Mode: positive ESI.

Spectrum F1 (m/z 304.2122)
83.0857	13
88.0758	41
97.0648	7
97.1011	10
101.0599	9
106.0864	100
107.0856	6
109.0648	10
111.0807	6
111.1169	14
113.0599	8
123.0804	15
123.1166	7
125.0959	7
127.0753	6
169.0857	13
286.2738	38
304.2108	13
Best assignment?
The ion is C15H30NO5+. RT 5.5 min.
Annotated peaks: 83.0857 = C6H11+ | 97.0648 = C6H9O+ | 97.1011 = C7H13+ | 101.0599 = C5H9O2+ | 107.0856 = C8H11+ | 109.0648 = C7H9O+ | 111.0807 = C7H11O+ | 111.1169 = C8H15+ | 113.0599 = C6H9O2+ | 123.1166 = C9H15+ | 125.0959 = C8H13O+ | 127.0753 = C7H11O2+ | 304.2108 = precursor

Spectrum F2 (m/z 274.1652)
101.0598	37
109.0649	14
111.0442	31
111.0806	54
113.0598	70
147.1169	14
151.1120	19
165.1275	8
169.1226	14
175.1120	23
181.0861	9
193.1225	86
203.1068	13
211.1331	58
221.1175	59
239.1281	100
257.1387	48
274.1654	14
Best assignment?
The ion is C13H24NO5+. RT 5.0 min.
Annotated peaks: 101.0598 = C5H9O2+ | 109.0649 = C7H9O+ | 111.0442 = C6H7O2+ | 111.0806 = C7H11O+ | 113.0598 = C6H9O2+ | 147.1169 = C11H15+ | 151.1120 = C10H15O+ | 165.1275 = C11H17O+ | 169.1226 = C10H17O2+ | 175.1120 = C12H15O+ loss of CH9NO4 | 181.0861 = C10H13O3+ loss of C3H11NO2 | 193.1225 = C12H17O2+ loss of CH7NO3 | 203.1068 = C13H15O2+ loss of H9NO3 | 211.1331 = C12H19O3+ loss of CH5NO2 | 221.1175 = C13H17O3+ loss of 2 H2O + NH3 | 239.1281 = C13H19O4+ loss of H2O + NH3 | 257.1387 = C13H21O5+ loss of NH3 | 274.1654 = precursor

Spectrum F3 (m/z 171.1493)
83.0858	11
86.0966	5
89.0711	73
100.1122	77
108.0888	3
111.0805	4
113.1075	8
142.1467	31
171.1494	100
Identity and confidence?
Likely formula C9H18N2O ([M+H]+, ion C9H19N2O+). RT 5.5 min.
Annotated peaks: 83.0858 = C6H11+ loss of C3H8N2O | 86.0966 = C5H12N+ loss of C4H7NO | 89.0711 = C3H9N2O+ loss of C6H10 | 100.1122 = C6H14N+ loss of C3H5NO | 111.0805 = C7H11O+ loss of C2H8N2 | 113.1075 = C6H13N2+ loss of C3H6O | 171.1494 = precursor

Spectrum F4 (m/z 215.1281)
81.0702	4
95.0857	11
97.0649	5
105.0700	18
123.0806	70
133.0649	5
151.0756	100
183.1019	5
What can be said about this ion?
The ion is C11H19O4+. RT 5.5 min.
Annotated peaks: 81.0702 = C6H9+ | 95.0857 = C7H11+ | 97.0649 = C6H9O+ | 105.0700 = C8H9+ | 133.0649 = C9H9O+ loss of C2H10O3 | 151.0756 = C9H11O2+ loss of C2H8O2 | 183.1019 = C10H15O3+ loss of CH4O

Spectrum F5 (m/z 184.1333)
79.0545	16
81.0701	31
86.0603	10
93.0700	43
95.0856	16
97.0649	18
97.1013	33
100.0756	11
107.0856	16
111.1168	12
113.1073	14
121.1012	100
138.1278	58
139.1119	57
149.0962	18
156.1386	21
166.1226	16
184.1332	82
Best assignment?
The ion is C10H18NO2+. RT 4.8 min.
Annotated peaks: 79.0545 = C6H7+ | 81.0701 = C6H9+ | 86.0603 = C4H8NO+ loss of C6H10O | 93.0700 = C7H9+ loss of C3H9NO2 | 95.0856 = C7H11+ loss of C3H7NO2 | 97.0649 = C6H9O+ loss of C4H9NO | 97.1013 = C7H13+ loss of C3H5NO2 | 100.0756 = C5H10NO+ loss of C5H8O | 107.0856 = C8H11+ loss of C2H7NO2 | 111.1168 = C8H15+ loss of C2H3NO2 | 121.1012 = C9H13+ loss of CH5NO2 | 138.1278 = C9H16N+ loss of CH2O2 | 139.1119 = C9H15O+ loss of CH3NO | 149.0962 = C10H13O+ loss of H2O + NH3 | 156.1386 = C9H18NO+ loss of CO | 166.1226 = C10H16NO+ loss of H2O | 184.1332 = precursor

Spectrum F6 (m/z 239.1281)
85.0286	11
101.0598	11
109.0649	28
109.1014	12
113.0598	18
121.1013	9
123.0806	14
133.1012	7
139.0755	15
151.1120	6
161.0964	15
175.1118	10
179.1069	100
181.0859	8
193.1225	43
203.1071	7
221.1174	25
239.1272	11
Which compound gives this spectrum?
Likely formula C13H18O4 ([M+H]+, ion C13H19O4+). RT 5.6 min.
Annotated peaks: 85.0286 = C4H5O2+ | 101.0598 = C5H9O2+ | 109.0649 = C7H9O+ | 109.1014 = C8H13+ | 113.0598 = C6H9O2+ | 121.1013 = C9H13+ | 133.1012 = C10H13+ | 139.0755 = C8H11O2+ | 151.1120 = C10H15O+ loss of C3H4O3 | 161.0964 = C11H13O+ loss of C2H6O3 | 175.1118 = C12H15O+ loss of CH2O2 + H2O | 179.1069 = C11H15O2+ loss of C2H4O2 | 181.0859 = C10H13O3+ loss of C3H6O | 193.1225 = C12H17O2+ loss of CH2O2 | 203.1071 = C13H15O2+ loss of 2 H2O | 221.1174 = C13H17O3+ loss of H2O | 239.1272 = precursor

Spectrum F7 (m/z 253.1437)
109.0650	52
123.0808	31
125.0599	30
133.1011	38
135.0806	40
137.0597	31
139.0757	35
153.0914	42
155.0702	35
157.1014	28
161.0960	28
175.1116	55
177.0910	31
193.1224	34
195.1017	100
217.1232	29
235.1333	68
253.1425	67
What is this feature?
The ion is C14H21O4+. RT 4.8 min.
Annotated peaks: 109.0650 = C7H9O+ | 125.0599 = C7H9O2+ | 133.1011 = C10H13+ | 135.0806 = C9H11O+ | 137.0597 = C8H9O2+ | 139.0757 = C8H11O2+ | 153.0914 = C9H13O2+ | 155.0702 = C8H11O3+ loss of C6H10O | 157.1014 = C12H13+ loss of C2H8O4 | 161.0960 = C11H13O+ loss of C3H8O3 | 175.1116 = C12H15O+ loss of C2H6O3 | 177.0910 = C11H13O2+ loss of C3H8O2 | 193.1224 = C12H17O2+ loss of C2H4O2 | 195.1017 = C11H15O3+ loss of C3H6O | 217.1232 = C14H17O2+ loss of 2 H2O | 235.1333 = C14H19O3+ loss of H2O | 253.1425 = precursor

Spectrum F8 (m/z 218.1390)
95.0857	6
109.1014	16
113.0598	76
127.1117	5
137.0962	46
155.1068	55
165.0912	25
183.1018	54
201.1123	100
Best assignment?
The ion is C10H20NO4+. RT 4.8 min.
Annotated peaks: 95.0857 = C7H11+ | 109.1014 = C8H13+ | 113.0598 = C6H9O2+ | 127.1117 = C8H15O+ loss of C2H5NO3 | 137.0962 = C9H13O+ loss of CH7NO3 | 155.1068 = C9H15O2+ loss of CH5NO2 | 165.0912 = C10H13O2+ loss of 2 H2O + NH3 | 183.1018 = C10H15O3+ loss of H2O + NH3 | 201.1123 = C10H17O4+ loss of NH3

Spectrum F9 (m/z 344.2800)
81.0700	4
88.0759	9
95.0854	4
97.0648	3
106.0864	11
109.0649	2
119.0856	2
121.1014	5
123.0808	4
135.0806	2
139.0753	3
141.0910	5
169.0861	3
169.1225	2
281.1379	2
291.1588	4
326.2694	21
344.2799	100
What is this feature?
The ion is C19H38NO4+. RT 5.6 min.
Annotated peaks: 81.0700 = C6H9+ | 88.0759 = C4H10NO+ | 95.0854 = C7H11+ | 97.0648 = C6H9O+ | 106.0864 = C4H12NO2+ | 109.0649 = C7H9O+ | 119.0856 = C9H11+ | 121.1014 = C9H13+ | 135.0806 = C9H11O+ | 139.0753 = C8H11O2+ | 141.0910 = C8H13O2+ | 169.0861 = C9H13O3+ | 169.1225 = C10H17O2+ | 326.2694 = C19H36NO3+ loss of H2O | 344.2799 = precursor

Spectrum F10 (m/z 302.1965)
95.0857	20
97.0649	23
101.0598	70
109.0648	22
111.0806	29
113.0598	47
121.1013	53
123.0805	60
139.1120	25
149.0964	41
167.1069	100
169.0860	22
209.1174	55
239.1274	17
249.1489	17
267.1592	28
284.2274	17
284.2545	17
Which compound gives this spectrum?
Likely formula C15H24O5 ([M+NH4]+, ion C15H28NO5+). RT 5.2 min.
Annotated peaks: 95.0857 = C7H11+ | 97.0649 = C6H9O+ | 101.0598 = C5H9O2+ | 109.0648 = C7H9O+ | 111.0806 = C7H11O+ | 113.0598 = C6H9O2+ | 121.1013 = C9H13+ | 139.1120 = C9H15O+ | 149.0964 = C10H13O+ | 167.1069 = C10H15O2+ | 169.0860 = C9H13O3+ | 209.1174 = C12H17O3+ loss of C3H11NO2 | 239.1274 = C13H19O4+ loss of C2H9NO | 249.1489 = C15H21O3+ loss of 2 H2O + NH3 | 267.1592 = C15H23O4+ loss of H2O + NH3

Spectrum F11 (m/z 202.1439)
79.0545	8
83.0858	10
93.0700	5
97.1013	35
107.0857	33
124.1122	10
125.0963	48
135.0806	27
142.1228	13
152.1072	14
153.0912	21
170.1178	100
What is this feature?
Likely formula C10H19NO3 ([M+H]+, ion C10H20NO3+). Class: Fatty Acyls. RT 5.4 min.
Chance of each structure for C10H19NO3 [M+H]+: methyl 9-amino-9-oxononanoate, COC(=O)CCCCCCCC(N)=O: 0.42 | 10-amino-10-oxodecanoic acid, NC(=O)CCCCCCCCC(=O)O: 0.03 | 8-amino-3,6-dimethyl-8-oxooctanoic acid, CC(CCC(C)CC(=O)O)CC(N)=O: 0.03 | none of these: 0.52
Annotated peaks: 79.0545 = C6H7+ | 83.0858 = C6H11+ | 93.0700 = C7H9+ | 97.1013 = C7H13+ | 107.0857 = C8H11+ loss of C2H9NO3 | 124.1122 = C8H14N+ loss of C2H6O3 | 125.0963 = C8H13O+ loss of C2H7NO2 | 135.0806 = C9H11O+ loss of CH9NO2 | 142.1228 = C8H16NO+ loss of C2H4O2 | 152.1072 = C9H14NO+ loss of CH6O2 | 153.0912 = C9H13O2+ loss of CH7NO | 170.1178 = C9H16NO2+ loss of CH4O

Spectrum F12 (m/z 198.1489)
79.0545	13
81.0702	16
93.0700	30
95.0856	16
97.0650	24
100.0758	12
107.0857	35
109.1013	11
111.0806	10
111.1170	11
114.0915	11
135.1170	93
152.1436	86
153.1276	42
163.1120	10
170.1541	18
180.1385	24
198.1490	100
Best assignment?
The ion is C11H20NO2+. RT 5.7 min.
Annotated peaks: 79.0545 = C6H7+ | 81.0702 = C6H9+ | 93.0700 = C7H9+ | 95.0856 = C7H11+ | 97.0650 = C6H9O+ | 100.0758 = C5H10NO+ loss of C6H10O | 107.0857 = C8H11+ loss of C3H9NO2 | 109.1013 = C8H13+ loss of C3H7NO2 | 111.0806 = C7H11O+ loss of C4H9NO | 111.1170 = C8H15+ loss of C3H5NO2 | 114.0915 = C6H12NO+ loss of C5H8O | 135.1170 = C10H15+ loss of CH5NO2 | 152.1436 = C10H18N+ loss of CH2O2 | 153.1276 = C10H17O+ loss of CH3NO | 163.1120 = C11H15O+ loss of H2O + NH3 | 170.1541 = C10H20NO+ loss of CO | 180.1385 = C11H18NO+ loss of H2O | 198.1490 = precursor

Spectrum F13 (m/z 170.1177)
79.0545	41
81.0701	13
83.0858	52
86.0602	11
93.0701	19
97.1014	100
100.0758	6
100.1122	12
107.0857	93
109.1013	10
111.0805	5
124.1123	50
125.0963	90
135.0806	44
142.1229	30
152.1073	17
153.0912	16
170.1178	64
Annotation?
The ion is C9H16NO2+. Possibly formed in the source. RT 5.5 min.
Annotated peaks: 79.0545 = C6H7+ loss of C3H9NO2 | 81.0701 = C6H9+ loss of C3H7NO2 | 83.0858 = C6H11+ loss of C3H5NO2 | 86.0602 = C4H8NO+ loss of C5H8O | 93.0701 = C7H9+ loss of C2H7NO2 | 97.1014 = C7H13+ loss of C2H3NO2 | 100.0758 = C5H10NO+ loss of C4H6O | 100.1122 = C6H14N+ loss of C3H2O2 | 107.0857 = C8H11+ loss of CH5NO2 | 109.1013 = C8H13+ loss of CH3NO2 | 111.0805 = C7H11O+ loss of C2H5NO | 124.1123 = C8H14N+ loss of CH2O2 | 125.0963 = C8H13O+ loss of CH3NO | 135.0806 = C9H11O+ loss of H2O + NH3 | 142.1229 = C8H16NO+ loss of CO | 152.1073 = C9H14NO+ loss of H2O | 153.0912 = C9H13O2+ loss of NH3 | 170.1178 = precursor

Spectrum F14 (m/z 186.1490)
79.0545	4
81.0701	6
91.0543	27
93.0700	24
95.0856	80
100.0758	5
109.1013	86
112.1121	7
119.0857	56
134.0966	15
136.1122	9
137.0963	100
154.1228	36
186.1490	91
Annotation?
The ion is C10H20NO2+. RT 5.7 min.
Annotated peaks: 79.0545 = C6H7+ | 81.0701 = C6H9+ | 91.0543 = C7H7+ loss of C3H13NO2 | 93.0700 = C7H9+ loss of C3H11NO2 | 95.0856 = C7H11+ loss of C3H9NO2 | 100.0758 = C5H10NO+ loss of C5H10O | 109.1013 = C8H13+ loss of C2H7NO2 | 112.1121 = C7H14N+ loss of C3H6O2 | 119.0857 = C9H11+ loss of CH9NO2 | 134.0966 = C9H12N+ loss of CH8O2 | 136.1122 = C9H14N+ loss of CH6O2 | 137.0963 = C9H13O+ loss of CH7NO | 154.1228 = C9H16NO+ loss of CH4O | 186.1490 = precursor

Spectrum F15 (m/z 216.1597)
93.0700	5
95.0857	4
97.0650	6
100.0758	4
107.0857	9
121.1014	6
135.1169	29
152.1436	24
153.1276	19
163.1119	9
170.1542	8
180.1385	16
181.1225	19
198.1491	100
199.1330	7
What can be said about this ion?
Level 3: related to the [M+H]+ ion of a known compound, CCCC(C)CC(CN)CC(=O)O, with +CO (+27.9949 Da). So [M+H]+ of C11H21NO3. Treat the relationship as a lead only. RT 5.7 min.
Annotated peaks: 93.0700 = C7H9+ | 95.0857 = C7H11+ | 97.0650 = C6H9O+ | 100.0758 = C5H10NO+ | 107.0857 = C8H11+ | 135.1169 = C10H15+ loss of CH7NO3 | 152.1436 = C10H18N+ loss of CH2O2 + H2O | 153.1276 = C10H17O+ loss of CH5NO2 | 163.1119 = C11H15O+ loss of 2 H2O + NH3 | 170.1542 = C10H20NO+ loss of CH2O2 | 180.1385 = C11H18NO+ loss of 2 H2O | 181.1225 = C11H17O2+ loss of H2O + NH3 | 198.1491 = C11H20NO2+ loss of H2O | 199.1330 = C11H19O3+ loss of NH3

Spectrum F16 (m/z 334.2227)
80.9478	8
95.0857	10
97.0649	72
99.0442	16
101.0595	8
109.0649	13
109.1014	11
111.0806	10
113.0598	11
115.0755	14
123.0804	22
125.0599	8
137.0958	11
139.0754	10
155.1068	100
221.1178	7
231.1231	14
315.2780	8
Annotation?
Likely formula C16H28O6 ([M+NH4]+, ion C16H32NO6+). RT 5.5 min.
Annotated peaks: 95.0857 = C7H11+ | 97.0649 = C6H9O+ | 99.0442 = C5H7O2+ | 101.0595 = C5H9O2+ | 109.0649 = C7H9O+ | 109.1014 = C8H13+ | 111.0806 = C7H11O+ | 113.0598 = C6H9O2+ | 115.0755 = C6H11O2+ | 125.0599 = C7H9O2+ | 137.0958 = C9H13O+ | 139.0754 = C8H11O2+ | 155.1068 = C9H15O2+ | 221.1178 = C13H17O3+ | 231.1231 = C11H19O5+

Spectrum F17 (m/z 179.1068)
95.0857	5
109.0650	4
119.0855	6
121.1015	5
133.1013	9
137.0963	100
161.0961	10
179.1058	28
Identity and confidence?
The ion is C11H15O2+. Class: Organooxygen compounds. RT 5.1 min.
Annotated peaks: 95.0857 = C7H11+ loss of C4H4O2 | 109.0650 = C7H9O+ loss of C4H6O | 119.0855 = C9H11+ loss of C2H4O2 | 121.1015 = C9H13+ loss of C2H2O2 | 133.1013 = C10H13+ loss of CH2O2 | 137.0963 = C9H13O+ loss of C2H2O | 161.0961 = C11H13O+ loss of H2O | 179.1058 = precursor

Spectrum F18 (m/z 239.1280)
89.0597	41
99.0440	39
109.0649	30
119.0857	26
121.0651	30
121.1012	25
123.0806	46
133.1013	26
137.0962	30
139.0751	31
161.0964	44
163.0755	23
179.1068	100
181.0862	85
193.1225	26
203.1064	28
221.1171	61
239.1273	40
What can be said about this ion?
The ion is C13H19O4+. RT 5.0 min.
Annotated peaks: 89.0597 = C4H9O2+ | 99.0440 = C5H7O2+ | 109.0649 = C7H9O+ | 119.0857 = C9H11+ | 121.0651 = C8H9O+ | 121.1012 = C9H13+ | 133.1013 = C10H13+ | 137.0962 = C9H13O+ | 139.0751 = C8H11O2+ | 161.0964 = C11H13O+ loss of C2H6O3 | 163.0755 = C10H11O2+ loss of C3H8O2 | 179.1068 = C11H15O2+ loss of C2H4O2 | 181.0862 = C10H13O3+ loss of C3H6O | 193.1225 = C12H17O2+ loss of CH2O2 | 203.1064 = C13H15O2+ loss of 2 H2O | 221.1171 = C13H17O3+ loss of H2O | 239.1273 = precursor

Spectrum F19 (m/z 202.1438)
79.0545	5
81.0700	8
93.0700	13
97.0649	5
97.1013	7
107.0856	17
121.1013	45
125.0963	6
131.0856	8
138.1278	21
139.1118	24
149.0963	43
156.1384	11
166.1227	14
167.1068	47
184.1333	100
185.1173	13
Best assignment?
The ion is C10H20NO3+. Class: Fatty Acyls. RT 4.8 min.
Annotated peaks: 79.0545 = C6H7+ | 81.0700 = C6H9+ | 93.0700 = C7H9+ | 97.0649 = C6H9O+ | 97.1013 = C7H13+ | 107.0856 = C8H11+ loss of C2H9NO3 | 121.1013 = C9H13+ loss of CH7NO3 | 125.0963 = C8H13O+ loss of C2H7NO2 | 131.0856 = C10H11+ loss of H9NO3 | 138.1278 = C9H16N+ loss of CH2O2 + H2O | 139.1118 = C9H15O+ loss of CH5NO2 | 149.0963 = C10H13O+ loss of 2 H2O + NH3 | 156.1384 = C9H18NO+ loss of CH2O2 | 166.1227 = C10H16NO+ loss of 2 H2O | 167.1068 = C10H15O2+ loss of H2O + NH3 | 184.1333 = C10H18NO2+ loss of H2O | 185.1173 = C10H17O3+ loss of NH3

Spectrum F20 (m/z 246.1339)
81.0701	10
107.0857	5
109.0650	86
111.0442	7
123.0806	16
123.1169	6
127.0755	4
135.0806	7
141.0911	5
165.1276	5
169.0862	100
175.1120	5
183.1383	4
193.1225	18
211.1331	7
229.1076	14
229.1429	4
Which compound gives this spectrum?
Likely formula C11H16O5 ([M+NH4]+, ion C11H20NO5+). RT 5.2 min.
Annotated peaks: 81.0701 = C6H9+ | 107.0857 = C8H11+ | 109.0650 = C7H9O+ | 111.0442 = C6H7O2+ | 123.1169 = C9H15+ | 127.0755 = C7H11O2+ | 135.0806 = C9H11O+ | 141.0911 = C8H13O2+ | 169.0862 = C9H13O3+ loss of C2H7NO2 | 229.1076 = C11H17O5+ loss of NH3

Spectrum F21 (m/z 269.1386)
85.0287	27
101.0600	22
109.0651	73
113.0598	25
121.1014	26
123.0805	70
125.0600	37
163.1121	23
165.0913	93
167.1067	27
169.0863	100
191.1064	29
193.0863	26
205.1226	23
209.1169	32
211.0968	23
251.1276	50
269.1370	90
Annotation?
Not annotated. RT 5.3 min.

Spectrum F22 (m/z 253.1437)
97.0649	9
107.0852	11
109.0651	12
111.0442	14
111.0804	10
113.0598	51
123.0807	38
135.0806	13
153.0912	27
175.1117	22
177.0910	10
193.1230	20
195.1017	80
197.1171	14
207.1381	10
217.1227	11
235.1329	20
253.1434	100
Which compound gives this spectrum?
The ion is C14H21O4+. RT 5.3 min.
Annotated peaks: 97.0649 = C6H9O+ | 107.0852 = C8H11+ | 109.0651 = C7H9O+ | 111.0442 = C6H7O2+ | 111.0804 = C7H11O+ | 113.0598 = C6H9O2+ | 135.0806 = C9H11O+ | 153.0912 = C9H13O2+ | 175.1117 = C12H15O+ loss of C2H6O3 | 177.0910 = C11H13O2+ loss of C3H8O2 | 193.1230 = C12H17O2+ loss of C2H4O2 | 195.1017 = C11H15O3+ loss of C3H6O | 197.1171 = C11H17O3+ loss of C3H4O | 207.1381 = C13H19O2+ loss of CH2O2 | 217.1227 = C14H17O2+ loss of 2 H2O | 235.1329 = C14H19O3+ loss of H2O | 253.1434 = precursor

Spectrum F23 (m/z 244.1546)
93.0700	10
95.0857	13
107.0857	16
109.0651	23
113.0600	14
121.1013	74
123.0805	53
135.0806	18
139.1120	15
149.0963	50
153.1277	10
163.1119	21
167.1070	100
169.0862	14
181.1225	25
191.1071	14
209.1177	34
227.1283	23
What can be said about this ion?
The ion is C12H22NO4+. RT 5.0 min.
Annotated peaks: 93.0700 = C7H9+ | 95.0857 = C7H11+ | 107.0857 = C8H11+ | 109.0651 = C7H9O+ | 113.0600 = C6H9O2+ | 121.1013 = C9H13+ | 135.0806 = C9H11O+ | 139.1120 = C9H15O+ | 149.0963 = C10H13O+ loss of C2H9NO3 | 153.1277 = C10H17O+ loss of C2H5NO3 | 163.1119 = C11H15O+ loss of CH7NO3 | 167.1070 = C10H15O2+ loss of C2H7NO2 | 169.0862 = C9H13O3+ loss of C3H9NO | 181.1225 = C11H17O2+ loss of CH5NO2 | 191.1071 = C12H15O2+ loss of 2 H2O + NH3 | 209.1177 = C12H17O3+ loss of H2O + NH3 | 227.1283 = C12H19O4+ loss of NH3

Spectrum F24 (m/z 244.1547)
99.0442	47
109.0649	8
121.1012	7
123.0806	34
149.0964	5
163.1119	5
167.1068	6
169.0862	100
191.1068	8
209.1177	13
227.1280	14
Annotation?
The ion is C12H22NO4+. RT 5.4 min.
Annotated peaks: 99.0442 = C5H7O2+ | 109.0649 = C7H9O+ | 121.1012 = C9H13+ | 149.0964 = C10H13O+ loss of C2H9NO3 | 163.1119 = C11H15O+ loss of CH7NO3 | 167.1068 = C10H15O2+ loss of C2H7NO2 | 169.0862 = C9H13O3+ loss of C3H9NO | 191.1068 = C12H15O2+ loss of 2 H2O + NH3 | 209.1177 = C12H17O3+ loss of H2O + NH3 | 227.1280 = C12H19O4+ loss of NH3

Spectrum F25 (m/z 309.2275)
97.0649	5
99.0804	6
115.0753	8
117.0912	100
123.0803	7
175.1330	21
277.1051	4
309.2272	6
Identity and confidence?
Likely formula C15H32O6 ([M+H]+, ion C15H33O6+). Class: Organooxygen compounds. RT 5.3 min.
Chance of each structure for C15H32O6 [M+H]+: PPG (5), CC(O)COC(C)COC(C)COC(C)COC(C)CO: 0.19 | OCCCOCCCOCCCOCCCOCCCO: 0.10 | CC(O)COCC(C)OC(C)COCC(C)OC(C)CO: 0.08 | CC(O)COC(C)COCC(C)OCC(C)OCC(C)O: 0.05 | CC(O)COCC(C)OCC(C)OCC(C)OCC(C)O (in silico): 0.03 | none of these: 0.55
Annotated peaks: 97.0649 = C6H9O+ | 99.0804 = C6H11O+ | 115.0753 = C6H11O2+ | 117.0912 = C6H13O2+ | 175.1330 = C9H19O3+ | 309.2272 = precursor

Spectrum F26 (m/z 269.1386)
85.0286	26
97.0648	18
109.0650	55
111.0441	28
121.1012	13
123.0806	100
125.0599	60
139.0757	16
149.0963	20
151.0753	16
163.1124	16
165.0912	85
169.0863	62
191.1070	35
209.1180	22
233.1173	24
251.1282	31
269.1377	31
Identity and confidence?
The ion is C14H21O5+. RT 5.0 min.
Annotated peaks: 85.0286 = C4H5O2+ | 97.0648 = C6H9O+ | 109.0650 = C7H9O+ | 111.0441 = C6H7O2+ | 121.1012 = C9H13+ | 125.0599 = C7H9O2+ | 139.0757 = C8H11O2+ | 149.0963 = C10H13O+ | 151.0753 = C9H11O2+ | 163.1124 = C11H15O+ | 165.0912 = C10H13O2+ | 169.0863 = C9H13O3+ | 191.1070 = C12H15O2+ loss of C2H6O3 | 209.1180 = C12H17O3+ loss of C2H4O2 | 233.1173 = C14H17O3+ loss of 2 H2O | 251.1282 = C14H19O4+ loss of H2O | 269.1377 = precursor

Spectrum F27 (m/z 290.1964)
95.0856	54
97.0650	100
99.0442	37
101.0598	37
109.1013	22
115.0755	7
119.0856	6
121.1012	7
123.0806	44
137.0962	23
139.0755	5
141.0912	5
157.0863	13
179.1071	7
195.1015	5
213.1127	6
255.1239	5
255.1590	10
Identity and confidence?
The ion is C14H28NO5+. RT 5.6 min.
Annotated peaks: 95.0856 = C7H11+ | 97.0650 = C6H9O+ | 99.0442 = C5H7O2+ | 101.0598 = C5H9O2+ | 109.1013 = C8H13+ | 115.0755 = C6H11O2+ | 119.0856 = C9H11+ | 121.1012 = C9H13+ | 137.0962 = C9H13O+ | 139.0755 = C8H11O2+ | 141.0912 = C8H13O2+ | 157.0863 = C8H13O3+ | 179.1071 = C11H15O2+ | 195.1015 = C11H15O3+ loss of C3H13NO2 | 213.1127 = C11H17O4+ loss of C3H11NO | 255.1590 = C14H23O4+ loss of H2O + NH3

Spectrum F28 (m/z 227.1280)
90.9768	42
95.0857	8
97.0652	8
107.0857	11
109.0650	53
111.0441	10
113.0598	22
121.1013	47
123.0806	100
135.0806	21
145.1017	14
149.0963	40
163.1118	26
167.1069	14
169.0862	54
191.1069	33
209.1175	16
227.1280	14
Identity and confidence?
The ion is C12H19O4+. RT 5.0 min.
Annotated peaks: 95.0857 = C7H11+ | 97.0652 = C6H9O+ | 107.0857 = C8H11+ | 109.0650 = C7H9O+ | 111.0441 = C6H7O2+ | 113.0598 = C6H9O2+ | 121.1013 = C9H13+ | 135.0806 = C9H11O+ loss of C3H8O3 | 145.1017 = C11H13+ loss of CH6O4 | 149.0963 = C10H13O+ loss of C2H6O3 | 163.1118 = C11H15O+ loss of CH2O2 + H2O | 167.1069 = C10H15O2+ loss of C2H4O2 | 169.0862 = C9H13O3+ loss of C3H6O | 191.1069 = C12H15O2+ loss of 2 H2O | 209.1175 = C12H17O3+ loss of H2O | 227.1280 = precursor

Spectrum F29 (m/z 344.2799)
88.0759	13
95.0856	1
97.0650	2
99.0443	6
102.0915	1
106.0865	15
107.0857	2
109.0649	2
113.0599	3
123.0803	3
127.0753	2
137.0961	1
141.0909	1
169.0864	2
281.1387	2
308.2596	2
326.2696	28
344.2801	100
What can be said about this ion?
The ion is C19H38NO4+. RT 5.2 min.
Annotated peaks: 88.0759 = C4H10NO+ | 95.0856 = C7H11+ | 97.0650 = C6H9O+ | 99.0443 = C5H7O2+ | 102.0915 = C5H12NO+ | 106.0865 = C4H12NO2+ | 107.0857 = C8H11+ | 109.0649 = C7H9O+ | 113.0599 = C6H9O2+ | 127.0753 = C7H11O2+ | 137.0961 = C9H13O+ | 141.0909 = C8H13O2+ | 169.0864 = C9H13O3+ | 308.2596 = C19H34NO2+ loss of 2 H2O | 326.2696 = C19H36NO3+ loss of H2O | 344.2801 = precursor

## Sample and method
Source given for the study: Ocean Environmental Samples
Mass spectrometer: Q Exactive
Method: Q Exactive LC-MS
Dataset: 220420 PlumesBlooms EnvMetabOrbi
